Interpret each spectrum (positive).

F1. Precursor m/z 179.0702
56.9654|84
91.0539|87 "C7H7+ loss of C3H4O3"
105.0334|109 "C7H5O+ loss of C3H6O2"
119.0490|229 "C8H7O+ loss of C2H4O2"
119.0854|48
132.0443|44
133.1012|57
137.0596|699 "C8H9O2+ loss of C2H2O"
147.0446|52 "C9H7O2+ loss of CH4O"
151.0755|271 "C9H11O2+ loss of CO"
155.9744|103
160.0393|167
160.0755|48
179.0702|999 "C10H11O3+ precursor"
Result: The ion is C10H11O3+. (p = 1.00). Retention time: 113 s.
Possible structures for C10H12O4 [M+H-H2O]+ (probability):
  4Hydroxy3MEthoxyPhenylPropionic acid, COc1cc(CCC(=O)O)ccc1O: 0.30
  COc1ccc(CCC(=O)O)cc1O: 0.04
  something else: 0.66

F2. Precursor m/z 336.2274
60.0560|81
70.0654|45 "C4H8N+"
72.0810|92 "C4H10N+"
84.0808|89 "C5H10N+"
86.0964|47 "C5H12N+"
100.0757|113 "C5H10NO+"
107.0490|140 "C7H7O+"
114.0915|32
127.0871|28
149.0596|85 "C9H9O2+"
206.1176|999 "C12H16NO2+"
207.1207|30
319.2016|41 "C18H27N2O3+ loss of NH3"
336.2274|653 "C18H30N3O3+ precursor"
Result: Ion C18H30N3O3+, likely [M+H]+ of C18H29N3O3; structure open. Class: Phenols. (p = 0.95). Retention time: 90 s.
Possible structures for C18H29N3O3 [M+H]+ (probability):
  CC(=O)NCCCCNCCCNC(=O)CCc1ccc(O)cc1 (in silico): 0.22
  something else: 0.78

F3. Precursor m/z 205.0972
84.0808|56
86.0966|102
100.0394|158
107.0491|84
118.0652|116 "C8H8N+ loss of C3H5NO2"
120.0810|80
126.0548|71
132.0810|61 "C9H10N+ loss of C2H3NO2"
144.0809|141 "C10H10N+ loss of CH3NO2"
146.0601|957 "C9H8NO+ loss of C2H5NO"
159.0919|104 "C10H11N2+ loss of CH2O2"
186.1124|95
188.0707|999 "C11H10NO2+ loss of NH3"
205.0975|54 "C11H13N2O2+ precursor"
Result: Tentative: Tryptophan (C11H12N2O2, [M+H]+), NC(Cc1c[nH]c2ccccc12)C(=O)O, or a close isomer. Could also be O=C(O)CNCc1c[nH]c2ccccc12. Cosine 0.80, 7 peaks. Retention time: 39 s.

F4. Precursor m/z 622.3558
70.0654|82 "C4H8N+"
84.0809|242 "C5H10N+"
86.0965|369 "C5H12N+"
120.0807|999 "C8H10N+"
129.1025|298 "C6H13N2O+"
130.0861|193 "C6H12NO2+"
141.0661|69 "C6H9N2O2+"
147.1131|168 "C6H15N2O2+"
153.0660|70 "C7H9N2O2+"
177.1022|206 "C10H13N2O+"
198.0866|360 "C8H12N3O3+"
260.1971|189 "C12H26N3O3+"
335.1717|182 "C16H23N4O4+"
622.3474|157
Result: Ion C29H48N7O8+, likely [M+H]+ of C29H47N7O8; structure open. (p = 0.97). Retention time: 134 s.
Possible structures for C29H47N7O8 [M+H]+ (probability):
  CC(C)CC(NC(=O)C(Cc1ccccc1)NC(=O)CNC(=O)C(CO)NC(=O)C(C)N)C(=O)NC(CCCCN)C(=O)O (in silico): 0.11
  something else: 0.89

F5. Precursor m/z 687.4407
70.0653|33
72.0811|221 "C4H10N+"
84.0809|46 "C5H10N+"
86.0965|999 "C5H12N+"
129.1020|133 "C6H13N2O+"
130.0866|92 "C6H12NO2+"
147.1125|161 "C6H15N2O2+"
173.1282|88 "C8H17N2O2+"
197.1277|35
201.1235|39
242.1496|197 "C11H20N3O3+"
246.1813|42 "C11H24N3O3+"
311.1715|46
424.2546|39
Result: Ion C31H59N8O9+, likely [M+H]+ of C31H58N8O9; structure open. Class: Carboxylic acids and derivatives. (p = 0.92). Retention time: 135 s.
Possible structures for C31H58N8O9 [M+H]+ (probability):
  CCC(C)C(N)C(=O)NC(CCC(N)=O)C(=O)NC(C(=O)NC(C(=O)NC(C(=O)NC(CCCCN)C(=O)O)C(C)C)C(C)O)C(C)C (in silico): 0.10
  something else: 0.90

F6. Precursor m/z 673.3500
70.0654|357 "C4H8N+"
72.0810|884 "C4H10N+"
84.0445|838 "C4H6NO+"
86.0965|510 "C5H12N+"
101.0710|402 "C4H9N2O+"
102.0550|300 "C4H8NO2+"
128.0818|491 "C5H10N3O+"
129.0658|639 "C5H9N2O2+"
129.1020|303 "C6H13N2O+"
175.1190|244 "C6H15N4O2+"
212.1028|363 "C9H14N3O3+"
239.1134|351
240.0981|999 "C10H14N3O4+"
426.1602|264
Result: Ion C28H49N8O11+, likely [M+H]+ of C28H48N8O11; structure open. (p = 0.98). Retention time: 141 s.

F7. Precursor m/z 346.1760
70.0654|296 "C4H8N+"
72.0810|243 "C4H10N+"
84.0808|390 "C5H10N+"
86.0965|452 "C5H12N+"
110.0711|194 "C5H8N3+"
113.1071|230 "C6H13N2+"
128.0706|216 "C6H10NO2+"
130.0860|158 "C6H12NO2+"
142.0861|196 "C7H12NO2+"
155.1179|645 "C8H15N2O+"
156.0767|152 "C6H10N3O2+"
201.1233|999 "C9H17N2O3+"
328.1642|409 "C18H22N3O3+ loss of H2O"
346.1758|598 "C18H24N3O4+ precursor"
Result: Ion formula probably C18H24N3O4+. (p = 0.70). Retention time: 140 s.
Possible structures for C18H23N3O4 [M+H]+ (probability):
  CC(=O)NC(CCCCNCC(=O)c1c[nH]c2ccccc12)C(=O)O (in silico): 0.16
  something else: 0.84

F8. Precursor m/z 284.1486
70.0649|43 "C4H8N+"
84.0807|125 "C5H10N+"
86.0965|76 "C5H12N+"
110.0711|172
126.0915|70 "C7H12NO+"
130.0876|38
156.0770|45
166.0496|33
181.0494|195 "C9H9O4+"
188.0708|35
225.0758|999 "C11H13O5+ loss of C3H9N"
239.0226|76
282.1104|35
284.1486|42 "C14H22NO5+ precursor"
Result: Ion C14H22NO5+, likely [M]+ of C14H22NO5; structure open. (p = 0.94). Retention time: 68 s.
Possible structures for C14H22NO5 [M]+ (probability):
  COc1cc(C(=O)OCC[N+](C)(C)C)cc(OC)c1O (in silico): 0.21
  something else: 0.79

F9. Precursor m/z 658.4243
70.0654|510 "C4H8N+"
72.0810|639 "C4H10N+"
74.0604|339 "C3H8NO+"
86.0965|999 "C5H12N+"
116.0705|186 "C5H10NO2+"
156.1135|213 "C7H14N3O+"
158.0925|196 "C6H12N3O2+"
171.1127|357 "C8H15N2O2+"
173.1284|247 "C8H17N2O2+"
175.1192|736 "C6H15N4O2+"
254.1501|314 "C12H20N3O3+"
271.1764|171 "C12H23N4O3+"
272.1602|308 "C12H22N3O4+"
658.4243|444 "C29H56N9O8+ precursor"
Result: Ion C29H56N9O8+, likely [M+H]+ of C29H55N9O8; structure open. (p = 0.98). Retention time: 139 s.

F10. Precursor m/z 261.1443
70.0654|96 "C4H8N+"
84.0446|313 "C4H6NO+"
84.0809|449 "C5H10N+"
86.0966|999 "C5H12N+"
129.1022|338 "C6H13N2O+"
130.0498|97 "C5H8NO3+"
130.0864|344 "C6H12NO2+"
132.1019|402 "C6H14NO2+"
147.1128|427 "C6H15N2O2+"
197.1284|238 "C10H17N2O2+ loss of CH2O2 + H2O"
198.1134|106
219.9701|139
242.1508|139
243.1340|103 "C11H19N2O4+ loss of H2O"
Result: Ion C11H21N2O5+, likely [M+H]+ of C11H20N2O5; structure open. Class: Carboxylic acids and derivatives. (p = 0.97). Retention time: 39 s.
Possible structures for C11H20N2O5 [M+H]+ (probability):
  gamma-Glu-Ile, CCC(C)C(NC(=O)CCC(N)C(=O)O)C(=O)O: 0.08
  gamma-Glutamylleucine, CC(C)CC(NC(=O)CCC(N)C(=O)O)C(=O)O: 0.04
  something else: 0.88

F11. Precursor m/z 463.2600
70.0654|469 "C4H8N+"
72.0811|873 "C4H10N+"
74.0604|209 "C3H8NO+"
84.0807|221 "C5H10N+"
86.0965|879 "C5H12N+"
104.0526|208 "C4H10NS+"
110.0713|88 "C5H8N3+"
120.0807|197 "C8H10N+"
129.1024|183 "C6H13N2O+"
169.1333|999 "C9H17N2O+"
201.1226|213 "C9H17N2O3+"
217.1365|694 "C10H21N2OS+"
219.1333|359 "C9H19N2O4+"
245.1315|590
Result: Ion C20H39N4O6S+, likely [M+H]+ of C20H38N4O6S; structure open. Class: Carboxylic acids and derivatives. (p = 0.95). Retention time: 147 s.

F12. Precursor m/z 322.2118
60.0560|129
70.0653|47 "C4H8N+"
84.0810|70 "C5H10N+"
86.0962|54 "C5H12N+"
144.0808|560 "C10H10N+"
151.1234|135 "C9H15N2+"
162.0559|46 "C9H8NO2+"
174.0766|45
225.1210|45
276.1227|48
278.2220|108 "C16H28N3O+ loss of CO2"
280.2027|52 "C15H26N3O2+ loss of C2H2O"
305.1492|52
322.2124|999 "C17H28N3O3+ precursor"
Result: Ion formula probably C17H28N3O3+. (p = 0.66). Retention time: 91 s.

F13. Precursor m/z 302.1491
70.0654|277
86.0966|113
114.0550|176
116.0706|215
130.0651|125
132.0807|220 "C9H10N+"
144.0809|132 "C10H10N+"
159.0917|999 "C10H11N2+"
160.0950|53
170.0599|260 "C11H8NO+"
171.0766|68
257.1286|49 "C15H17N2O2+ loss of CH3NO"
285.1229|459 "C16H17N2O3+ loss of NH3"
302.1511|90 "C16H20N3O3+ precursor"
Result: Formula C16H19N3O3, ion [M+H]+. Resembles trp-pro (NC(Cc1c[nH]c2ccccc12)C(=O)N1CCCC1C(=O)O) but not peak for peak; possibly an isomer. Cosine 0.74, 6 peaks. Retention time: 148 s.

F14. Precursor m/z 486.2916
70.0654|640 "C4H8N+"
72.0810|99 "C4H10N+"
84.0808|76 "C5H10N+"
86.0965|555 "C5H12N+"
129.1023|85 "C6H13N2O+"
147.1126|117 "C6H15N2O2+"
157.0971|183 "C7H13N2O2+"
157.1336|120 "C8H17N2O+"
185.0920|187 "C8H13N2O3+"
185.1281|120 "C9H17N2O2+"
199.1803|136 "C11H23N2O+"
215.1391|999 "C10H19N2O3+"
227.1750|96 "C12H23N2O2+"
302.1706|191 "C13H24N3O5+"
Result: Ion C22H40N5O7+, likely [M+H]+ of C22H39N5O7; structure open. (p = 0.98). Retention time: 144 s.
Possible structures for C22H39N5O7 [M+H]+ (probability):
  CC(C)CC(NC(=O)C(C)N)C(=O)NC(CO)C(=O)N1CCCC1C(=O)NC(C(=O)O)C(C)C (in silico): 0.06
  CC(C)CC(N)C(=O)NC(C)C(=O)NC(CO)C(=O)N1CCCC1C(=O)NC(C(=O)O)C(C)C (in silico): 0.06
  something else: 0.88

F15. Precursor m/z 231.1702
55.0547|64 "C4H7+"
70.0654|33 "C4H8N+"
72.0810|999 "C4H10N+"
86.0965|945 "C5H12N+"
87.0998|45
101.0054|53
114.1025|33
116.0706|70 "C5H10NO2+"
118.0861|41
132.1019|68 "C6H14NO2+ loss of C5H9NO"
172.0778|39
185.1648|38 "C10H21N2O+ loss of CH2O2"
212.1642|36
231.1703|96 "C11H23N2O3+ precursor"
Result: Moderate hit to ValylIsoleucine, CC(C)C(N)C(=O)NC(C(=O)O)C(C)CC; C11H22N2O3 as [M+H]+. The formula is firmer than the structure. The isomer Leucylvaline (CC(C)CC(N)C(=O)NC(C(=O)O)C(C)C) fits about as well. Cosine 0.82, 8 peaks. Retention time: 59 s.

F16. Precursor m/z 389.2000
70.0654|168 "C4H8N+"
72.0810|270 "C4H10N+"
84.0445|464 "C4H6NO+"
84.0810|214 "C5H10N+"
86.0965|999 "C5H12N+"
102.0549|169 "C4H8NO2+"
129.0658|438 "C5H9N2O2+"
129.1023|220 "C6H13N2O+"
130.0863|159 "C6H12NO2+"
132.1020|244 "C6H14NO2+"
147.1126|186 "C6H15N2O2+"
212.1033|189 "C9H14N3O3+"
240.0982|262 "C10H14N3O4+"
243.1339|81 "C11H19N2O4+"
Result: Ion C16H29N4O7+, likely [M+H]+ of C16H28N4O7; structure open. (p = 0.97). Retention time: 44 s.
Possible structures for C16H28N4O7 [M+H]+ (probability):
  Gln-Glu-Ile, CCC(C)C(NC(=O)C(CCC(=O)O)NC(=O)C(N)CCC(N)=O)C(=O)O: 0.06
  Glu-Gln-Ile, CCC(C)C(NC(=O)C(CCC(N)=O)NC(=O)C(N)CCC(=O)O)C(=O)O: 0.04
  something else: 0.90

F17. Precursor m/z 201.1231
60.0448|227 "C2H6NO+"
72.0811|162 "C4H10N+"
74.0603|63 "C3H8NO+"
86.0965|999 "C5H12N+"
87.0553|194 "C3H7N2O+"
87.0999|32
101.0708|61 "C4H9N2O+"
128.1069|150 "C7H14NO+ loss of C2H3NO2"
141.1021|29
155.9743|49
156.1020|34
173.1286|580 "C8H17N2O2+ loss of CO"
177.9559|60
201.1264|90
Result: The ion is C9H17N2O3+. (p = 1.00). Retention time: 126 s.

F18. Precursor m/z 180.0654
56.9651|80
70.9894|39
72.9600|36
91.0545|40 "C7H7+ loss of C2H3NO3"
93.0695|56 "C7H9+ loss of C2HNO3"
105.0334|999 "C7H5O+ loss of C2H5NO2"
121.0647|332 "C8H9O+ loss of CHNO2"
123.0442|46 "C7H7O2+ loss of C2H3NO"
134.0598|62 "C8H8NO+ loss of CH2O2"
137.0597|293 "C8H9O2+ loss of HNCO"
138.0630|64
151.0759|65
162.0549|199 "C9H8NO2+ loss of H2O"
180.0645|37 "C9H10NO3+ precursor"
Result: Ion C9H10NO3+, likely [M+H]+ of C9H9NO3; structure open. (p = 0.98). Retention time: 102 s.
Possible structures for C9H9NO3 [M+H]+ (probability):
  Hippuric acid, O=C(O)CNC(=O)c1ccccc1: 0.44
  something else: 0.56

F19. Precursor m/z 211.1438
72.0810|62 "C4H10N+"
84.0448|42 "C4H6NO+"
84.0808|43 "C5H10N+"
85.0396|39 "C3H5N2O+"
105.0694|37 "C8H9+"
111.0913|229 "C6H11N2+"
113.9640|37
123.0441|46 "C7H7O2+ loss of C4H12N2"
141.1022|71 "C7H13N2O+ loss of C4H6O"
166.0501|39
167.0706|77
184.0422|37
193.1336|52 "C11H17N2O+ loss of H2O"
211.1437|999 "C11H19N2O2+ precursor"
Result: The ion is C11H19N2O2+. (p = 0.95). Retention time: 61 s.

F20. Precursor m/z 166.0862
84.9598|215
102.9701|46
103.0543|37
107.0488|37
120.0808|999 "C8H10N+ loss of CH2O2"
120.9810|24
121.0844|37
123.0438|70 "C7H7O2+ loss of C2H5N"
131.0493|26
137.0596|104 "C8H9O2+ loss of CH3N"
138.0628|28
140.0342|371
142.9670|112
166.0862|81 "C9H12NO2+ precursor"
Result: The ion is C9H12NO2+. May be an in-source fragment. (p = 1.00). Retention time: 48 s.

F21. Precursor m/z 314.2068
70.0652|407 "C4H8N+"
72.0813|106 "C4H10N+"
83.0607|92 "C4H7N2+"
84.0809|198 "C5H10N+"
86.0966|353 "C5H12N+"
110.0714|888 "C5H8N3+"
112.0868|84 "C5H10N3+"
130.0651|322 "C9H8N+"
154.0975|100 "C7H12N3O+"
156.0768|353 "C6H10N3O2+"
169.0971|102 "C8H13N2O2+"
268.2021|377 "C14H26N3O2+ loss of CH2O2"
298.1549|118
314.2068|999 "C15H28N3O4+ precursor"
Result: The ion is C15H28N3O4+. (p = 1.00). Retention time: 48 s.

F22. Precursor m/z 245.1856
69.0699|32
70.0288|30
70.0654|152 "C4H8N+"
72.0811|125 "C4H10N+"
84.0811|102 "C5H10N+"
86.0965|999 "C5H12N+"
112.1122|85 "C7H14N+"
114.0663|106
129.1020|41 "C6H13N2O+"
144.0803|93
203.0813|29
210.0408|30
223.0457|98
245.1858|107 "C12H25N2O3+ precursor"
Result: Ion C12H25N2O3+, likely [M+H]+ of C12H24N2O3; structure open. Class: Carboxylic acids and derivatives. (p = 0.94). Retention time: 72 s.

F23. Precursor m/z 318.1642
70.0654|287 "C4H8N+"
72.0811|347 "C4H10N+"
84.0809|491 "C5H10N+"
86.0965|999 "C5H12N+"
129.1020|241 "C6H13N2O+"
130.0862|212 "C6H12NO2+"
132.1020|224 "C6H14NO2+"
141.0658|233 "C6H9N2O2+"
143.1180|128 "C7H15N2O+"
157.0757|195 "C10H9N2+"
158.0928|226 "C6H12N3O2+"
159.0761|378 "C6H11N2O3+"
187.0712|123 "C7H11N2O4+"
227.0891|249 "C9H13N3O4+•"
Result: Ion C13H24N3O6+, likely [M+H]+ of C13H23N3O6; structure open. (p = 0.95). Retention time: 43 s.

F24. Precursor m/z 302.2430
70.0653|236 "C4H8N+"
72.0811|758 "C4H10N+"
84.0809|90 "C5H10N+"
86.0965|462 "C5H12N+"
98.0964|316 "C6H12N+"
116.1069|999 "C6H14NO+"
129.1025|74 "C6H13N2O+"
133.1334|765 "C6H17N2O+"
142.1226|266 "C8H16NO+"
239.0229|143
243.1698|213 "C12H23N2O3+ loss of C3H9N"
257.0320|62
284.1669|54
302.2434|398 "C15H32N3O3+ precursor"
Result: Ion C15H32N3O3+, likely [M+H]+ of C15H31N3O3; structure open. Class: Carboxylic acids and derivatives. (p = 0.84). Retention time: 63 s.

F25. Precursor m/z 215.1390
70.0654|999 "C4H8N+"
72.0810|347 "C4H10N+"
74.0602|94 "C3H8NO+"
84.0446|107 "C4H6NO+"
86.0965|397 "C5H12N+"
128.1069|110 "C7H14NO+ loss of C3H5NO2"
142.1225|113 "C8H16NO+ loss of C2H3NO2"
145.1339|178 "C7H17N2O+ loss of C3H2O2"
155.1071|93 "C9H15O2+ loss of CH4N2O"
169.0760|111
187.1083|107 "C8H15N2O3+ loss of C2H4"
187.1442|136 "C9H19N2O2+ loss of CO"
198.1491|148
215.1393|311 "C10H19N2O3+ precursor"
Result: Ion C10H19N2O3+, likely [M+H]+ of C10H18N2O3; structure open. Class: Carboxylic acids and derivatives. (p = 0.90). Retention time: 129 s.
Possible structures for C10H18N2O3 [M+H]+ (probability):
  H-Pro-Val-OH, CC(C)C(NC(=O)C1CCCN1)C(=O)O: 0.11
  something else: 0.89

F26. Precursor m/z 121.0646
53.0390|66 "C4H5+ loss of C4H4O"
62.9294|235
65.0390|120 "C5H5+ loss of C3H4O"
79.0544|78 "C6H7+ loss of C2H2O"
81.0449|128
84.9598|368
91.0542|202 "C7H7+ loss of CH2O"
93.0699|455 "C7H9+ loss of CO"
97.0076|133
102.9701|68
103.0542|999 "C8H7+ loss of H2O"
104.0574|144
105.0699|242
121.0649|331 "C8H9O+ precursor"
Result: The ion is C8H9O+. (p = 1.00). Retention time: 46 s.

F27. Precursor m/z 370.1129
53.9159|46
59.8877|47
70.0653|241 "C4H8N+"
84.0808|83 "C5H10N+"
85.0284|84 "C4H5O2+"
86.0963|62 "C5H12N+"
97.0285|72 "C5H5O2+"
110.0717|78
113.8493|57
116.0703|120 "C5H10NO2+"
162.0549|999 "C9H8NO2+"
164.0701|78 "C9H10NO2+"
190.0494|364 "C10H8NO3+"
208.0605|383 "C10H10NO4+"
Result: The ion is C16H20NO9+. (p = 1.00). Retention time: 78 s.

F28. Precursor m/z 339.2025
70.0654|165 "C4H8N+"
72.0811|208 "C4H10N+"
86.0965|243 "C5H12N+"
114.1026|227 "C5H12N3+"
115.0863|159 "C5H11N2O+"
162.0549|420 "C9H8NO2+"
167.0703|485 "C9H11O3+"
177.0545|161 "C10H9O3+"
208.0610|120 "C10H10NO4+"
209.0804|177 "C11H13O4+"
227.1002|129
280.1539|294 "C15H22NO4+ loss of CH5N3"
322.1746|239
339.2037|999 "C16H27N4O4+ precursor"
Result: Ion C16H27N4O4+, likely [M+H]+ of C16H26N4O4; structure open. (p = 0.91). Retention time: 118 s.
Possible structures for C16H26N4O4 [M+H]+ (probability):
  COc1cc(CCC(=O)NCCCCN=C(N)N)cc(OC)c1O (in silico): 0.12
  something else: 0.88

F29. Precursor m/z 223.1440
58.0654|59 "C3H8N+"
70.0655|205 "C4H8N+"
84.0810|155 "C5H10N+"
120.0806|696 "C8H10N+"
149.0598|94 "C9H9O2+ loss of C3H10N2"
160.1120|166 "C11H14N+ loss of CH5NO2"
165.0538|63
166.0863|304 "C9H12NO2+ loss of C3H7N"
177.1028|90 "C10H13N2O+ loss of C2H6O"
178.0860|160 "C10H12NO2+ loss of C2H7N"
178.1226|313 "C11H16NO+ loss of CH3NO"
204.0881|76
206.1176|504 "C12H16NO2+ loss of NH3"
223.1438|999 "C12H19N2O2+ precursor"
Result: Ion formula probably C12H19N2O2+. (p = 0.78). Retention time: 45 s.

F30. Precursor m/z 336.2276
70.0655|249 "C4H8N+"
72.0812|79 "C4H10N+"
83.0495|58 "C5H7O+"
84.0808|202 "C5H10N+"
86.0966|60 "C5H12N+"
100.0757|66 "C5H10NO+"
107.0495|70 "C7H7O+"
130.0859|56 "C6H12NO2+"
146.0601|246 "C9H8NO+"
162.0547|238 "C9H8NO2+"
206.1176|999 "C12H16NO2+"
208.1344|58
318.1449|57
336.2281|488 "C18H30N3O3+ precursor"
Result: Ion C18H30N3O3+; neutral C18H29N3O3, RDBE 6; structure open. Retention time: 59 s.

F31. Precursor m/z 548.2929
70.0654|158 "C4H8N+"
74.0603|274 "C3H8NO+"
84.0807|184 "C5H10N+"
86.0965|468 "C5H12N+"
130.0864|172 "C6H12NO2+"
175.1073|283 "C7H15N2O3+"
185.0915|183 "C8H13N2O3+"
201.1232|999 "C9H17N2O3+"
203.1016|329
219.1338|274 "C9H19N2O4+"
229.1183|310 "C10H17N2O4+"
284.1593|242 "C13H22N3O4+"
320.1819|83 "C13H26N3O6+"
330.1659|133 "C14H24N3O6+"
Result: Ion C23H42N5O10+, likely [M+H]+ of C23H41N5O10; structure open. (p = 0.98). Retention time: 145 s.

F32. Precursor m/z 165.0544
81.0700|34
91.0542|24
109.0647|62 "C7H9O+ loss of C2O2"
120.0807|33
123.0439|320 "C7H7O2+ loss of C2H2O"
137.0596|999 "C8H9O2+ loss of CO"
138.0633|32
142.9669|24
165.0545|674 "C9H9O3+ precursor"
Result: The ion is C9H9O3+. (p = 1.00). Retention time: 81 s.

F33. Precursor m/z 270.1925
70.0655|174 "C4H8N+"
72.0812|80 "C4H10N+"
74.0603|65 "C3H8NO+"
84.0807|116 "C5H10N+"
86.0965|94 "C5H12N+"
98.0602|71 "C5H8NO+"
110.0713|211 "C5H8N3+"
112.0756|155 "C6H10NO+"
140.0705|79 "C7H10NO2+"
156.0772|150 "C6H10N3O2+"
183.1494|257 "C10H19N2O+ loss of C2H5N3O"
211.1442|890 "C11H19N2O2+ loss of CH5N3"
253.1674|127
270.1926|999 "C12H24N5O2+ precursor"
Result: Ion C12H24N5O2+, likely [M+H]+ of C12H23N5O2; structure open. (p = 0.93). Retention time: 39 s.
Possible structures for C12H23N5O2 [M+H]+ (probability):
  cyclo(L-Leu-Arg), CC(C)CC1NC(=O)C(CCCNC(=N)N)NC1=O: 0.19
  CCC(C)C1NC(=O)C(CCCNC(=N)N)NC1=O (in silico): 0.07
  something else: 0.74

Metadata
Source: Homo sapiens
Acquired on: Q Exactive
Preparation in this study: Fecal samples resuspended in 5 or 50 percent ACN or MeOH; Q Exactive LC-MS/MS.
Sample metadata: extract: 50% acetonitrile; material: feces
Data set: Fecal characterization test dataset
